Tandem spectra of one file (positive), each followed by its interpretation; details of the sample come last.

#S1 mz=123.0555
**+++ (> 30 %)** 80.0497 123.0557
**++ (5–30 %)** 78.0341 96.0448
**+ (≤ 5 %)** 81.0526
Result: C6H6N2O, seen as [M+H]+; assigned to Nicotinamide, NC(=O)c1cccnc1. RT = 1.8 min.
Candidates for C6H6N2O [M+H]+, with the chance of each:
- Nicotinamide, NC(=O)c1cccnc1 (0.90)
- something else (0.10)

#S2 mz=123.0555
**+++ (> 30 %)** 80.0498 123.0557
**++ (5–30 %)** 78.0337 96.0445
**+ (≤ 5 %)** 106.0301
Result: C6H6N2O, seen as [M+H]+; assigned to Nicotinamide, NC(=O)c1cccnc1. Class: Pyridines and derivatives. RT = 1.8 min.
Candidates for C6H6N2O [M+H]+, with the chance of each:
- Nicotinamide, NC(=O)c1cccnc1 (0.90)
- something else (0.10)

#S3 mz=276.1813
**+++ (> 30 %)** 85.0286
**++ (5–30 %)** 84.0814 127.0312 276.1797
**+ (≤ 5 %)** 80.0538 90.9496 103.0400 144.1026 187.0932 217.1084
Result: CAR 6:0;O, C13H25NO5, [M+H]+; acylcarnitine by its class-specific fragments. The places of the oxygens and of any double bond are not determined. RT = 2.3 min

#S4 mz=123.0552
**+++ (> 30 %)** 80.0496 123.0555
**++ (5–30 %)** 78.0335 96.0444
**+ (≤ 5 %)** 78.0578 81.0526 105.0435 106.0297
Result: C6H6N2O, seen as [M+H]+; assigned to Nicotinamide, NC(=O)c1cccnc1. RT = 2.1 min.
Candidates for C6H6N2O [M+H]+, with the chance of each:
- Nicotinamide, NC(=O)c1cccnc1 (0.91)
- something else (0.09)

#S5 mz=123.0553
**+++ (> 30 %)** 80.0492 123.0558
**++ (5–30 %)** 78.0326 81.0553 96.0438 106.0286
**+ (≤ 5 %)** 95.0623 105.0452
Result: Main product ions: 106.0286 C6H4NO+, 96.0438 C5H6NO+, 80.0492 C5H6N+, 78.0326 C5H4N+. C6H6N2O, seen as [M+H]+; assigned to Nicotinamide, NC(=O)c1cccnc1. Class: Pyridines and derivatives. RT = 2.5 min.
Candidates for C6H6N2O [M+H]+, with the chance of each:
- Nicotinamide, NC(=O)c1cccnc1 (0.90)
- something else (0.10)

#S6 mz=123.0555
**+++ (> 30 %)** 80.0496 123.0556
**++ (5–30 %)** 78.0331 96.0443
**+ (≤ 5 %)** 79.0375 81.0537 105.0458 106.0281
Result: C6H6N2O, seen as [M+H]+; assigned to Nicotinamide, NC(=O)c1cccnc1. RT = 1.8 min.
Candidates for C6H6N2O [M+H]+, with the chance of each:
- Nicotinamide, NC(=O)c1cccnc1 (0.91)
- something else (0.09)

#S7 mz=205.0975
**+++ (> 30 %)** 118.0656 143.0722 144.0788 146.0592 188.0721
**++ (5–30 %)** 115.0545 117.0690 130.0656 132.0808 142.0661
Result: Formula C11H12N2O2, ion [M+H]+. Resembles Tryptophan ([nH]1cc(CC(N)C(=O)O)c2ccccc12) but not peak for peak; possibly an isomer. RT = 1.8 min

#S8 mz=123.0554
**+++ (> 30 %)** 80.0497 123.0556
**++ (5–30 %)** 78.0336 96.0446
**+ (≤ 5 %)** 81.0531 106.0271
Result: C6H6N2O, seen as [M+H]+; assigned to Nicotinamide, NC(=O)c1cccnc1. RT = 1.8 min.
Candidates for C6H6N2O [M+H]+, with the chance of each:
- Nicotinamide, NC(=O)c1cccnc1 (0.91)
- something else (0.09)

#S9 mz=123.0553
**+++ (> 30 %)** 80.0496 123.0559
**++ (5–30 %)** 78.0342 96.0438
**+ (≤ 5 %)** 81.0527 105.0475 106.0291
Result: Ion formula C6H7N2O+; adduct and structure open. Class: Pyridines and derivatives. RT = 1.9 min

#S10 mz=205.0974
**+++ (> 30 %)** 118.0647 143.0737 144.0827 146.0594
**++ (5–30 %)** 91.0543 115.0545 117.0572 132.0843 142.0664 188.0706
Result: Main product ions: 146.0594 C9H8NO+, 118.0647 C8H8N+. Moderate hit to Tryptophan, NC(Cc1c[nH]c2ccccc12)C(=O)O; C11H12N2O2 as [M+H]+. The formula is firmer than the structure. RT = 1.9 min

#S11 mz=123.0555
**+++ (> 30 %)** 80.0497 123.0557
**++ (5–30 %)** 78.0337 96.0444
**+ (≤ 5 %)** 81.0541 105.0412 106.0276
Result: Fragment formulas: 96.0444 C5H6NO+, 80.0497 C5H6N+, 78.0337 C5H4N+. C6H6N2O, seen as [M+H]+; assigned to Nicotinamide, NC(=O)c1cccnc1. RT = 2.2 min.
Candidates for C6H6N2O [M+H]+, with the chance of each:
- Nicotinamide, NC(=O)c1cccnc1 (0.91)
- something else (0.09)

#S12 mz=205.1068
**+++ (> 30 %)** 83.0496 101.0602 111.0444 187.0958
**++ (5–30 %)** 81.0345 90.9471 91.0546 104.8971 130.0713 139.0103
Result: Ion formula C9H17O5+; adduct and structure open. RT = 2.4 min

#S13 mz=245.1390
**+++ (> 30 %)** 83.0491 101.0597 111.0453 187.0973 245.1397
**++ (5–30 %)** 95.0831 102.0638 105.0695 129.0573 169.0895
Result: Main product ions: 111.0453 C6H7O2+, 101.0597 C5H9O2+, 83.0491 C5H7O+. Ion formula C12H21O5+; adduct and structure open. RT = 2.5 min

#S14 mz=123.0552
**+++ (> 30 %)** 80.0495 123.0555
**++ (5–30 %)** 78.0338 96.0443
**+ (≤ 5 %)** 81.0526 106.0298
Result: Fragments: 106.0298 C6H4NO+, 96.0443 C5H6NO+, 80.0495 C5H6N+, 78.0338 C5H4N+. C6H6N2O, seen as [M+H]+; assigned to Nicotinamide, NC(=O)c1cccnc1. RT = 2.1 min.
Candidates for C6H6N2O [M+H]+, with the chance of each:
- Nicotinamide, NC(=O)c1cccnc1 (0.91)
- something else (0.09)

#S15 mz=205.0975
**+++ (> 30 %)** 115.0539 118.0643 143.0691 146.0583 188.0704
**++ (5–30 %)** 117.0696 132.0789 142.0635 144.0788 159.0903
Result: Ion formula C11H13N2O2+; adduct and structure open. RT = 1.9 min.
Candidates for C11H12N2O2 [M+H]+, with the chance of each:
- Tryptophan, NC(Cc1c[nH]c2ccccc12)C(=O)O (0.22)
- something else (0.78)

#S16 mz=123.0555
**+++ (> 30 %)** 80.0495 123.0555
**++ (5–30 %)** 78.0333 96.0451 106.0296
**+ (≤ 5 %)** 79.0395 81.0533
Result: C6H6N2O, seen as [M+H]+; assigned to Nicotinamide, NC(=O)c1cccnc1. RT = 1.8 min.
Candidates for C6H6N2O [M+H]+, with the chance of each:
- Nicotinamide, NC(=O)c1cccnc1 (0.91)
- something else (0.09)

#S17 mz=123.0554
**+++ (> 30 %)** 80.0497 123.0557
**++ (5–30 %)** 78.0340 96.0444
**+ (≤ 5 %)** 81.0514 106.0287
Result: Ion formula C6H7N2O+; adduct and structure open. RT = 2.0 min

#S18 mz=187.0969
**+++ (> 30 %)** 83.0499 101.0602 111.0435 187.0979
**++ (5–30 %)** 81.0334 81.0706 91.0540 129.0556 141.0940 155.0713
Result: Ion formula C9H15O4+; adduct and structure open. RT = 2.5 min.
Candidates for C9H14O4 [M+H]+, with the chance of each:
- CC1(C)OCC2OC=CC(O)C2O1 (0.08)
- 2-methyl-1,4-dioxecane-5,10-dione, CC1COC(=O)CCCCC(=O)O1 (0.07)
- C=CC1OC2OC(C)(C)OC2C1O (0.04)
- something else (0.81)

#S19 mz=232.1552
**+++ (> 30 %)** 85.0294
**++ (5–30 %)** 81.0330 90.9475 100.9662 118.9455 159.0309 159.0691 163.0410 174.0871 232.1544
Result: [M+H]+ of CAR 4:0, C11H21NO4 (rule-based lipid annotation). The spectrum gives chain length, not branching or attachment site. RT = 1.8 min

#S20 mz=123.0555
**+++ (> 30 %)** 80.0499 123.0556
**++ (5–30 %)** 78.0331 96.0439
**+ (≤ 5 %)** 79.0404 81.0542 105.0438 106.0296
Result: C6H6N2O, seen as [M+H]+; assigned to Nicotinamide, NC(=O)c1cccnc1. RT = 2.1 min.
Candidates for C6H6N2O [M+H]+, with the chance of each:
- Nicotinamide, NC(=O)c1cccnc1 (0.91)
- something else (0.09)

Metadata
Sample origin: Mus musculus
MS platform: maXis
Study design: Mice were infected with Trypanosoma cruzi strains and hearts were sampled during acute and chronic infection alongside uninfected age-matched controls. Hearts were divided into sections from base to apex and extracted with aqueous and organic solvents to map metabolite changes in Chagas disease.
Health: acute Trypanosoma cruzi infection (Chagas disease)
Material: heart tissue
Data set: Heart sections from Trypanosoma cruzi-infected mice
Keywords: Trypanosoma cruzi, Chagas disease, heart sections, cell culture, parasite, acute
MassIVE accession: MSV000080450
